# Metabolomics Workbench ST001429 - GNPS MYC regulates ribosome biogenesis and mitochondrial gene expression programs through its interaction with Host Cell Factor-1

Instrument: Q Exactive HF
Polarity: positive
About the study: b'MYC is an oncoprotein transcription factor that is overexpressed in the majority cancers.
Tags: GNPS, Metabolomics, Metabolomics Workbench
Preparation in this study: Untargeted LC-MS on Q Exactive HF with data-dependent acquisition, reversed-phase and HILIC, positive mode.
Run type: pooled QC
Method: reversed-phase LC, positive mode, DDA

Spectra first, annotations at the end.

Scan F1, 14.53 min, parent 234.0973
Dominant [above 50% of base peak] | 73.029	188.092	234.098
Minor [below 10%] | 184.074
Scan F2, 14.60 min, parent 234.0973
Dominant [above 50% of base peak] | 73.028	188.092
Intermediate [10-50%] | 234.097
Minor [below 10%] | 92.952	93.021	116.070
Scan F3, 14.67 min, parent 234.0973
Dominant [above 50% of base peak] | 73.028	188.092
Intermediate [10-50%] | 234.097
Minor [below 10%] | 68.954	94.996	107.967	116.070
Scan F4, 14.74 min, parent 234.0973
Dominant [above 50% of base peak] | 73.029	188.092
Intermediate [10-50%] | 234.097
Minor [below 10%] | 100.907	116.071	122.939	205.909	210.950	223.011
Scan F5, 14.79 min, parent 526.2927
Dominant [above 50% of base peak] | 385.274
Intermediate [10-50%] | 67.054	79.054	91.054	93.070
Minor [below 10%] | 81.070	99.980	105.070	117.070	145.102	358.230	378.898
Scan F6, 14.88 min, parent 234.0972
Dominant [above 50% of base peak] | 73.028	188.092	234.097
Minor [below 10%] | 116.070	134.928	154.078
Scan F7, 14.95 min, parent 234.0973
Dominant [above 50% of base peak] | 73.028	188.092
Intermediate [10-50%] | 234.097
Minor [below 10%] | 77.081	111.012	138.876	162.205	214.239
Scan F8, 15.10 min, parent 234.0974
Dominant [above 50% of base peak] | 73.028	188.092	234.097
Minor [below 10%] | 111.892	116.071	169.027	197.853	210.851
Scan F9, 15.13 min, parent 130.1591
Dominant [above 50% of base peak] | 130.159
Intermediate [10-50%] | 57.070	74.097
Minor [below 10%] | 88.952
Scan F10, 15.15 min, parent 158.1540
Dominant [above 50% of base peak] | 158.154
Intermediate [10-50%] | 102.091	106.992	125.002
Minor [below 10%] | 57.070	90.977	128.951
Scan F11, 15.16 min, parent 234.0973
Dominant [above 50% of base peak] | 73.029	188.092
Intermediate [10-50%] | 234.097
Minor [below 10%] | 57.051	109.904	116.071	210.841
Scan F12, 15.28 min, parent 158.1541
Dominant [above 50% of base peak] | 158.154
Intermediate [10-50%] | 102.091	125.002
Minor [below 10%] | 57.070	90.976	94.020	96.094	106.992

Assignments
F1 (234.0973): C9H16NO6+; most likely C9H15NO6 as [M+H]+. No structure assigned.
F2 (234.0973): Composition C9H16NO6+; not identified further. Class: Carboxylic acids and derivatives.
Chance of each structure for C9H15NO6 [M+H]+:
  2-[bis(2-formyloxyethyl)amino]ethyl formate, O=COCCN(CCOC=O)CCOC=O: 0.42
  3-[bis(2-formyloxyethyl)amino]propanoic acid, O=COCCN(CCOC=O)CCC(=O)O: 0.05
  3-[bis(2-carboxyethyl)amino]propanoic acid, O=C(O)CCN(CCC(=O)O)CCC(=O)O: 0.04
  something else: 0.49
F3 (234.0973): Composition C9H16NO6+; not identified further. Class: Carboxylic acids and derivatives.
Chance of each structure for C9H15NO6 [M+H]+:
  2-[bis(2-formyloxyethyl)amino]ethyl formate, O=COCCN(CCOC=O)CCOC=O: 0.42
  3-[bis(2-formyloxyethyl)amino]propanoic acid, O=COCCN(CCOC=O)CCC(=O)O: 0.05
  3-[bis(2-carboxyethyl)amino]propanoic acid, O=C(O)CCN(CCC(=O)O)CCC(=O)O: 0.04
  something else: 0.49
F4 (234.0973): Fragment formulas: 188.092 C8H14NO4+, 73.029 C3H5O2+. Composition C9H16NO6+; not identified further. Class: Carboxylic acids and derivatives. Estimated probability 0.99.
Chance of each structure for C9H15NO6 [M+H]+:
  2-[bis(2-formyloxyethyl)amino]ethyl formate, O=COCCN(CCOC=O)CCOC=O: 0.42
  3-[bis(2-formyloxyethyl)amino]propanoic acid, O=COCCN(CCOC=O)CCC(=O)O: 0.05
  3-[bis(2-carboxyethyl)amino]propanoic acid, O=C(O)CCN(CCC(=O)O)CCC(=O)O: 0.04
  something else: 0.49
F5 (526.2927): LPE 22:6, C27H44NO7P, [M+H]+; lysophosphatidylethanolamine by its class-specific fragments.
F6 (234.0972): Fragment formulas: 188.092 C8H14NO4+, 116.070 C5H10NO2+, 73.028 C3H5O2+. Composition C9H16NO6+; not identified further. Class: Carboxylic acids and derivatives. Estimated probability 0.99.
Chance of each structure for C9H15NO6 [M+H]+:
  2-[bis(2-formyloxyethyl)amino]ethyl formate, O=COCCN(CCOC=O)CCOC=O: 0.42
  3-[bis(2-formyloxyethyl)amino]propanoic acid, O=COCCN(CCOC=O)CCC(=O)O: 0.05
  3-[bis(2-carboxyethyl)amino]propanoic acid, O=C(O)CCN(CCC(=O)O)CCC(=O)O: 0.04
  something else: 0.49
F7 (234.0973): Composition C9H16NO6+; not identified further.
F8 (234.0974): Composition C9H16NO6+; not identified further. Class: Carboxylic acids and derivatives.
Chance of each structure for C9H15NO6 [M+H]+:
  2-[bis(2-formyloxyethyl)amino]ethyl formate, O=COCCN(CCOC=O)CCOC=O: 0.42
  3-[bis(2-formyloxyethyl)amino]propanoic acid, O=COCCN(CCOC=O)CCC(=O)O: 0.05
  3-[bis(2-carboxyethyl)amino]propanoic acid, O=C(O)CCN(CCC(=O)O)CCC(=O)O: 0.04
  something else: 0.49
F9 (130.1591): Composition C8H20N+; not identified further. Class: Organonitrogen compounds.
F10 (158.1540): Assigned ions: 102.091 C5H12NO+, 57.070 C4H9+. Composition C9H20NO+; not identified further. Estimated probability 1.00.
F11 (234.0973): Composition C9H16NO6+; not identified further. Class: Carboxylic acids and derivatives.
Chance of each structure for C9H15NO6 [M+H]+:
  2-[bis(2-formyloxyethyl)amino]ethyl formate, O=COCCN(CCOC=O)CCOC=O: 0.42
  3-[bis(2-formyloxyethyl)amino]propanoic acid, O=COCCN(CCOC=O)CCC(=O)O: 0.05
  3-[bis(2-carboxyethyl)amino]propanoic acid, O=C(O)CCN(CCC(=O)O)CCC(=O)O: 0.04
  something else: 0.49
F12 (158.1541): Main product ions: 102.091 C5H12NO+, 57.070 C4H9+. Composition C9H20NO+; not identified further. Estimated probability 1.00.
